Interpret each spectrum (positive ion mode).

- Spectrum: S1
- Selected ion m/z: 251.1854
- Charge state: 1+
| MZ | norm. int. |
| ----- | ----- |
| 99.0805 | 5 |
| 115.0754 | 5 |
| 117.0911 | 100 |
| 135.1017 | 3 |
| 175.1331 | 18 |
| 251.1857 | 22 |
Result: The ion is C12H27O5+. Class: Organooxygen compounds. (p = 1.00). Retention 4.6 min.
Fragment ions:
99.0805 C6H11O+ loss of C6H16O4
115.0754 C6H11O2+ loss of C6H16O3
117.0911 C6H13O2+ loss of C6H14O3
175.1331 C9H19O3+ loss of C3H8O2
251.1857 C12H27O5+ precursor

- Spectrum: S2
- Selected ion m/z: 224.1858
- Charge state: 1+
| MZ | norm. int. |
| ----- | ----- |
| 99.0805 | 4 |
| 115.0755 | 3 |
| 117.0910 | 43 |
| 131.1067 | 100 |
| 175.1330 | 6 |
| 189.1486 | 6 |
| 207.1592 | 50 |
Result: C10H26NO4+; most likely C10H22O4 as [M+NH4]+. No structure assigned. Class: Organooxygen compounds. (p = 0.99). Retention 4.6 min.
Ranked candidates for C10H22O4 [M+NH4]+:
COCC(C)OCC(C)OCC(C)O (0.08)
3-[3-(3-methoxypropoxy)propoxy]propan-1-ol, COCCCOCCCOCCCO (0.07)
1-[1-(2-methoxypropoxy)propan-2-yloxy]propan-2-ol, COC(C)COCC(C)OCC(C)O (0.07)
1-[2-(2-methoxypropoxy)propoxy]propan-2-ol, COC(C)COC(C)COCC(C)O (0.03)
something else (0.75)
Fragment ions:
99.0805 C6H11O+ loss of C4H15NO3
117.0910 C6H13O2+ loss of C4H13NO2
131.1067 C7H15O2+ loss of C3H11NO2
175.1330 C9H19O3+ loss of CH7NO
189.1486 C10H21O3+ loss of H2O + NH3
207.1592 C10H23O4+ loss of NH3

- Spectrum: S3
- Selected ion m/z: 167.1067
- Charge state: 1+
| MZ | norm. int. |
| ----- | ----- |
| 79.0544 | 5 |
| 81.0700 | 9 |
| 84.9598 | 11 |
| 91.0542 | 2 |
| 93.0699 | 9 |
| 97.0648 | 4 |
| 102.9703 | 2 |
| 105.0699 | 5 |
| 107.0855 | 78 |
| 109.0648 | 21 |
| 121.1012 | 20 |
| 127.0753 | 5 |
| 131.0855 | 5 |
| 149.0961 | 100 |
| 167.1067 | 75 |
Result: The ion is C10H15O2+. (p = 1.00). Retention 4.6 min.
Fragment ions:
79.0544 C6H7+ loss of C4H8O2
81.0700 C6H9+ loss of C4H6O2
93.0699 C7H9+ loss of C3H6O2
105.0699 C8H9+ loss of C2H6O2
107.0855 C8H11+ loss of C2H4O2
109.0648 C7H9O+ loss of C3H6O
121.1012 C9H13+ loss of CH2O2
127.0753 C7H11O2+ loss of C3H4
131.0855 C10H11+ loss of 2 H2O
149.0961 C10H13O+ loss of H2O
167.1067 C10H15O2+ precursor

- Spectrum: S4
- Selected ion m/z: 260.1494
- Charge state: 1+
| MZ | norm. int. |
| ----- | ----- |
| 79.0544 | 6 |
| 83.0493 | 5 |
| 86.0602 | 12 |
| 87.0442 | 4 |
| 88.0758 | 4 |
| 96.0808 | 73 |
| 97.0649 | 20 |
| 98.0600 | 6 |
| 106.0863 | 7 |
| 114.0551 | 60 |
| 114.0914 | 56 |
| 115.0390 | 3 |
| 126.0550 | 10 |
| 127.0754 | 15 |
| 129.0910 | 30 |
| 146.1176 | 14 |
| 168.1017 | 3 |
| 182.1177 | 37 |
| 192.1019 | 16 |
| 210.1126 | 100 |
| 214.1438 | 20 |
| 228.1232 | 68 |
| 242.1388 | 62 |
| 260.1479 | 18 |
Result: C12H22NO5+; most likely C12H21NO5 as [M+H]+. No structure assigned. Class: Fatty Acyls. (p = 0.99). Retention 4.6 min.
Ranked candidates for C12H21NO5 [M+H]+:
COC(=O)CCCCCNC(=O)CCCC(=O)O (in silico) (0.15)
6-(5-carboxypentylamino)-6-oxohexanoic acid, O=C(O)CCCCCNC(=O)CCCCC(=O)O (0.05)
something else (0.80)
Fragment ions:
79.0544 C6H7+ loss of C6H15NO5
83.0493 C5H7O+ loss of C7H15NO4
86.0602 C4H8NO+ loss of C8H14O4
96.0808 C6H10N+ loss of C6H12O5
97.0649 C6H9O+ loss of C6H13NO4
98.0600 C5H8NO+ loss of C7H14O4
106.0863 C4H12NO2+ loss of C8H10O3
114.0551 C5H8NO2+ loss of C7H14O3
114.0914 C6H12NO+ loss of C6H10O4
126.0550 C6H8NO2+ loss of C6H14O3
127.0754 C7H11O2+ loss of C5H11NO3
129.0910 C7H13O2+ loss of C5H9NO3
146.1176 C7H16NO2+ loss of C5H6O3
182.1177 C10H16NO2+ loss of C2H6O3
192.1019 C11H14NO2+ loss of CH8O3
210.1126 C11H16NO3+ loss of CH6O2
214.1438 C11H20NO3+ loss of CH2O2
228.1232 C11H18NO4+ loss of CH4O
242.1388 C12H20NO4+ loss of H2O
260.1479 C12H22NO5+ precursor

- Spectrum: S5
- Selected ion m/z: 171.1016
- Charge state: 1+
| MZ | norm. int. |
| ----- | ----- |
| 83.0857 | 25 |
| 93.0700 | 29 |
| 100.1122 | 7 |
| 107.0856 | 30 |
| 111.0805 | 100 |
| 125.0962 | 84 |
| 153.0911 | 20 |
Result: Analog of 3-phenyllactic acid (O=C(O)C(O)Cc1ccccc1); mass difference +4.0313, +H4. 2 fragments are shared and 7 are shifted. Likely C9H14O3, observed as [M+H]+. Probably four more hydrogens; the site is not known. Treat the relationship as a lead only. Retention 4.5 min.
Fragment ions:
83.0857 C6H11+ loss of C3H4O3
93.0700 C7H9+ loss of C2H6O3
107.0856 C8H11+ loss of CH2O2 + H2O
111.0805 C7H11O+ loss of C2H4O2
125.0962 C8H13O+ loss of CH2O2
153.0911 C9H13O2+ loss of H2O

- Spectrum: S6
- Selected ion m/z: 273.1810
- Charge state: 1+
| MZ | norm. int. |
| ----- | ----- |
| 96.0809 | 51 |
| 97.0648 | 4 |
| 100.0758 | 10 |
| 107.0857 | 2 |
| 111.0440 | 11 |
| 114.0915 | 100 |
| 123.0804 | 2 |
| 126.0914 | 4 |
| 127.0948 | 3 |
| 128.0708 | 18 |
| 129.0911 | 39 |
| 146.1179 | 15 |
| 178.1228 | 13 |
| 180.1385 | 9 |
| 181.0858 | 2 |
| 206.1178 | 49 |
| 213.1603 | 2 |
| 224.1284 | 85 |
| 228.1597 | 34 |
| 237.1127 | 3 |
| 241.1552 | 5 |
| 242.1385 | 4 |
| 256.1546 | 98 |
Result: C13H25N2O4+; most likely C13H24N2O4 as [M+H]+. No structure assigned. Class: Fatty Acyls. (p = 0.96). Retention 4.4 min.
Ranked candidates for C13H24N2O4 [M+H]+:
COC(=O)CCCCCNC(=O)CCCCC(N)=O (in silico) (0.19)
something else (0.81)
Fragment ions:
96.0809 C6H10N+ loss of C7H15NO4
97.0648 C6H9O+ loss of C7H16N2O3
100.0758 C5H10NO+ loss of C8H15NO3
111.0440 C6H7O2+ loss of C7H18N2O2
114.0915 C6H12NO+ loss of C7H13NO3
128.0708 C6H10NO2+ loss of C7H15NO2
129.0911 C7H13O2+ loss of C6H12N2O2
146.1179 C7H16NO2+ loss of C6H9NO2
178.1228 C11H16NO+ loss of C2H9NO3
180.1385 C11H18NO+ loss of C2H7NO3
206.1178 C12H16NO2+ loss of CH9NO2
224.1284 C12H18NO3+ loss of CH7NO
228.1597 C12H22NO3+ loss of CH3NO
241.1552 C12H21N2O3+ loss of CH4O
256.1546 C13H22NO4+ loss of NH3

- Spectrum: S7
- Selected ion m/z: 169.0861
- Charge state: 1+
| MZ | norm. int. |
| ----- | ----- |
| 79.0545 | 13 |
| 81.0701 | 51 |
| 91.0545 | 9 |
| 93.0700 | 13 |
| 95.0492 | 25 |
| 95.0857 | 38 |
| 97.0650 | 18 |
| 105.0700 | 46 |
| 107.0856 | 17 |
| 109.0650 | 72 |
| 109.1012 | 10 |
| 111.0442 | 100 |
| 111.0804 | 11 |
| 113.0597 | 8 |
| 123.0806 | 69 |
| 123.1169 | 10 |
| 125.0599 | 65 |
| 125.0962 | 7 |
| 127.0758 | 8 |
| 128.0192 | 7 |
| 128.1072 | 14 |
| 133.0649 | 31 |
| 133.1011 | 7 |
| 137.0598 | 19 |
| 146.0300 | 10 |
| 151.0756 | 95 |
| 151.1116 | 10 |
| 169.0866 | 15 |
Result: The ion is C9H13O3+. (p = 1.00). Retention 4.5 min.
Ranked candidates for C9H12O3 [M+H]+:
3-methyl-2-(3-oxobutyl)-2H-furan-5-one, CC(=O)CCC1OC(=O)C=C1C (0.18)
Epoxyoxophorone, CC1(C)CC(=O)C2OC2(C)C1=O (0.04)
2-(3-oxobutyl)cyclopentane-1,3-dione, CC(=O)CCC1C(=O)CCC1=O (0.03)
CC(=O)CCC1=C(C)COC1=O (in silico) (0.03)
something else (0.72)
Fragment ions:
79.0545 C6H7+ loss of C3H6O3
81.0701 C6H9+ loss of C3H4O3
91.0545 C7H7+ loss of C2H6O3
93.0700 C7H9+ loss of C2H4O3
95.0492 C6H7O+ loss of C3H6O2
95.0857 C7H11+ loss of C2H2O3
97.0650 C6H9O+ loss of C3H4O2
105.0700 C8H9+ loss of CH2O2 + H2O
107.0856 C8H11+ loss of CH2O3
109.0650 C7H9O+ loss of C2H4O2
111.0442 C6H7O2+ loss of C3H6O
111.0804 C7H11O+ loss of C2H2O2
113.0597 C6H9O2+ loss of C3H4O
123.0806 C8H11O+ loss of CH2O2
125.0599 C7H9O2+ loss of C2H4O
125.0962 C8H13O+ loss of CO2
127.0758 C7H11O2+ loss of C2H2O
133.0649 C9H9O+ loss of 2 H2O
137.0598 C8H9O2+ loss of CH4O
151.0756 C9H11O2+ loss of H2O
169.0866 C9H13O3+ precursor

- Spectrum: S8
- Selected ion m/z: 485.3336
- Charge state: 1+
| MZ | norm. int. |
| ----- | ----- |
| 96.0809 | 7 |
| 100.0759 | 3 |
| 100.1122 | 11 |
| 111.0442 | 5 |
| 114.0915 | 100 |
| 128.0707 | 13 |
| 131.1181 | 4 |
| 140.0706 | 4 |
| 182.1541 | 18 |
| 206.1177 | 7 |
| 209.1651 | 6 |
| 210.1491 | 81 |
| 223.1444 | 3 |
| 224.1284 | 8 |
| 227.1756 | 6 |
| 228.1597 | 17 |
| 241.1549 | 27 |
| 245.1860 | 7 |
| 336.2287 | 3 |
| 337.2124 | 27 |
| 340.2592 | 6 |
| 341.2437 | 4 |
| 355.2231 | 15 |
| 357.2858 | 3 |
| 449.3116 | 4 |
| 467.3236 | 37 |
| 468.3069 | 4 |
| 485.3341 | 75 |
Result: C24H45N4O6+; most likely C24H44N4O6 as [M+H]+. No structure assigned. (p = 0.99). Retention 4.5 min.
Fragment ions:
96.0809 C6H10N+
100.1122 C6H14N+
111.0442 C6H7O2+
114.0915 C6H12NO+
128.0707 C6H10NO2+
131.1181 C6H15N2O+
182.1541 C11H20NO+
206.1177 C12H16NO2+
209.1651 C12H21N2O+
210.1491 C12H20NO2+
224.1284 C12H18NO3+
227.1756 C12H23N2O2+
228.1597 C12H22NO3+
241.1549 C12H21N2O3+
245.1860 C12H25N2O3+
337.2124 C18H29N2O4+ loss of C6H16N2O2
340.2592 C18H34N3O3+ loss of C6H11NO3
355.2231 C18H31N2O5+ loss of C6H14N2O
449.3116 C24H41N4O4+ loss of 2 H2O
467.3236 C24H43N4O5+ loss of H2O
485.3341 C24H45N4O6+ precursor

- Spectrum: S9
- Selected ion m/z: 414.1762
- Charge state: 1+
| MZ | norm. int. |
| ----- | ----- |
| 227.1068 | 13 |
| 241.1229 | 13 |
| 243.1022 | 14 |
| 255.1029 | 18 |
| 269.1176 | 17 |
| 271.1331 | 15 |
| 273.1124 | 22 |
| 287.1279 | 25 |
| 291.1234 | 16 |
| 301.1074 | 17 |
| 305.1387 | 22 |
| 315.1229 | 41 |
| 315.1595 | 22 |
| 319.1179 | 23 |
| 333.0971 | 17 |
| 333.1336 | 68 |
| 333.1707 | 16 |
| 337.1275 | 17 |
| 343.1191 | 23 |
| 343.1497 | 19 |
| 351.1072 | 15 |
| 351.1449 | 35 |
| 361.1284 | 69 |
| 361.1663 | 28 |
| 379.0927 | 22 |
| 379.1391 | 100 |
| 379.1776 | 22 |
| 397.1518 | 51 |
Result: C19H28NO9+; most likely C19H24O9 as [M+NH4]+. No structure assigned. (p = 0.98). Retention 4.5 min.
Fragment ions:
227.1068 C15H15O2+ loss of C4H13NO7
241.1229 C16H17O2+ loss of C3H11NO7
269.1176 C17H17O3+ loss of C2H11NO6
271.1331 C17H19O3+ loss of C2H9NO6
273.1124 C16H17O4+ loss of C3H11NO5
287.1279 C17H19O4+ loss of C2H9NO5
291.1234 C16H19O5+ loss of C3H9NO4
301.1074 C17H17O5+ loss of C2H11NO4
305.1387 C17H21O5+ loss of C2H7NO4
315.1229 C18H19O5+ loss of CH9NO4
319.1179 C17H19O6+ loss of C2H9NO3
333.0971 C17H17O7+ loss of C2H11NO2
333.1336 C18H21O6+ loss of CH7NO3
337.1275 C17H21O7+ loss of C2H7NO2
351.1072 C17H19O8+ loss of C2H9NO
351.1449 C18H23O7+ loss of CH5NO2
361.1284 C19H21O7+ loss of 2 H2O + NH3
379.1391 C19H23O8+ loss of H2O + NH3

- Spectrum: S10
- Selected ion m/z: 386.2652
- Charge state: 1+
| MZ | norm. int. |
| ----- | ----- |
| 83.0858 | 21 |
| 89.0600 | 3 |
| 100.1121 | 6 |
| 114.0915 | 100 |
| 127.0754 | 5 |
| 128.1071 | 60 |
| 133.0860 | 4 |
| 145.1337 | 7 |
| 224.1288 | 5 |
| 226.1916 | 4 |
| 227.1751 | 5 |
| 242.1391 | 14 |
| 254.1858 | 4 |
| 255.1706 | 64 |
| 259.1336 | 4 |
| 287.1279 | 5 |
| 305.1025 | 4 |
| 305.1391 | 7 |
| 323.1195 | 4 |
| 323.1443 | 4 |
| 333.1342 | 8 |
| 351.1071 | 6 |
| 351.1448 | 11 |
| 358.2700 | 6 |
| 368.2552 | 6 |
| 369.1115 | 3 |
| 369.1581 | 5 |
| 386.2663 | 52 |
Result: C19H36N3O5+; most likely C19H35N3O5 as [M+H]+. No structure assigned. (p = 0.97). Retention 4.5 min.
Fragment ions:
83.0858 C6H11+
100.1121 C6H14N+
114.0915 C6H12NO+
127.0754 C7H11O2+
128.1071 C7H14NO+
145.1337 C7H17N2O+
224.1288 C12H18NO3+ loss of C7H18N2O2
227.1751 C12H23N2O2+ loss of C7H13NO3
242.1391 C12H20NO4+ loss of C7H16N2O
255.1706 C13H23N2O3+ loss of C6H13NO2
358.2700 C18H36N3O4+ loss of CO
368.2552 C19H34N3O4+ loss of H2O
386.2663 C19H36N3O5+ precursor

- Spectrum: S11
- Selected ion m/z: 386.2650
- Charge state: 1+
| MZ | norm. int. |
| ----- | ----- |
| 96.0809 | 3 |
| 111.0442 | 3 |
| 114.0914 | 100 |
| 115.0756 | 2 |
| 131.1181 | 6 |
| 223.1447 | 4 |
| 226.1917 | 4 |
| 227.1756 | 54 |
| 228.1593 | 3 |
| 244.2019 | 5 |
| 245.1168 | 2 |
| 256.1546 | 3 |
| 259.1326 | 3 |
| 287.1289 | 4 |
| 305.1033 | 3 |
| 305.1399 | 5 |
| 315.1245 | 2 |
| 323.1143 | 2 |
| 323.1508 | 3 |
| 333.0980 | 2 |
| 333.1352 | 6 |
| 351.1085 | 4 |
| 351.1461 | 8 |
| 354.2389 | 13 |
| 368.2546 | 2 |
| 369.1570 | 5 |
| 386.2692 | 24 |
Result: C19H36N3O5+; most likely C19H35N3O5 as [M+H]+. No structure assigned. (p = 0.88). Retention 4.6 min.
Fragment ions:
114.0914 C6H12NO+
131.1181 C6H15N2O+
227.1756 C12H23N2O2+ loss of C7H13NO3
244.2019 C12H26N3O2+ loss of C7H10O3
354.2389 C18H32N3O4+ loss of CH4O
386.2692 C19H36N3O5+ precursor

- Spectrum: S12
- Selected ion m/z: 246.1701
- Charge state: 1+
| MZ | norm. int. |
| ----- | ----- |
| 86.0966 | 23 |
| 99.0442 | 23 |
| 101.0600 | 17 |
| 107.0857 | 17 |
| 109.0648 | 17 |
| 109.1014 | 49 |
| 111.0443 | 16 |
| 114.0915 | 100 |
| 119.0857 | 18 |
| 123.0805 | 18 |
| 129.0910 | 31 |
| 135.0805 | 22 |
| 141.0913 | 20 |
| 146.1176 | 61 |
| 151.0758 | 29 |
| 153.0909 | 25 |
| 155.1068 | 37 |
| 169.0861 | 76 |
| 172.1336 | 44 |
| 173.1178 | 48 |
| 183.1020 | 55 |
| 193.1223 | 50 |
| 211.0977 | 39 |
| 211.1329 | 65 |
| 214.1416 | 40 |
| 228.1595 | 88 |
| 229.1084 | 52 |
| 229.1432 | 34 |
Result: The ion is C12H24NO4+. (p = 1.00). Retention 4.5 min.
Fragment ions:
86.0966 C5H12N+ loss of C7H12O4
99.0442 C5H7O2+ loss of C7H17NO2
101.0600 C5H9O2+ loss of C7H15NO2
107.0857 C8H11+ loss of C4H13NO4
109.0648 C7H9O+ loss of C5H15NO3
109.1014 C8H13+ loss of C4H11NO4
111.0443 C6H7O2+ loss of C6H17NO2
114.0915 C6H12NO+ loss of C6H12O3
119.0857 C9H11+ loss of C3H13NO4
123.0805 C8H11O+ loss of C4H13NO3
129.0910 C7H13O2+ loss of C5H11NO2
135.0805 C9H11O+ loss of C3H13NO3
141.0913 C8H13O2+ loss of C4H11NO2
146.1176 C7H16NO2+ loss of C5H8O2
151.0758 C9H11O2+ loss of C3H13NO2
153.0909 C9H13O2+ loss of C3H11NO2
155.1068 C9H15O2+ loss of C3H9NO2
169.0861 C9H13O3+ loss of C3H11NO
172.1336 C9H18NO2+ loss of C3H6O2
173.1178 C9H17O3+ loss of C3H7NO
183.1020 C10H15O3+ loss of C2H9NO
193.1223 C12H17O2+ loss of 2 H2O + NH3
211.1329 C12H19O3+ loss of H2O + NH3
228.1595 C12H22NO3+ loss of H2O
229.1432 C12H21O4+ loss of NH3

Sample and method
Source given for the study: environmental samples
Acquired on: Q Exactive
Study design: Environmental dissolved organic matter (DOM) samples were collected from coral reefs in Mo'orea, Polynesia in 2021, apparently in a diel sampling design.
Setting: coral reef
Material: reef water dissolved organic matter
Study: Moorea2021 Diel PearlJam Recharge
Keywords: Coral reefs, DOM
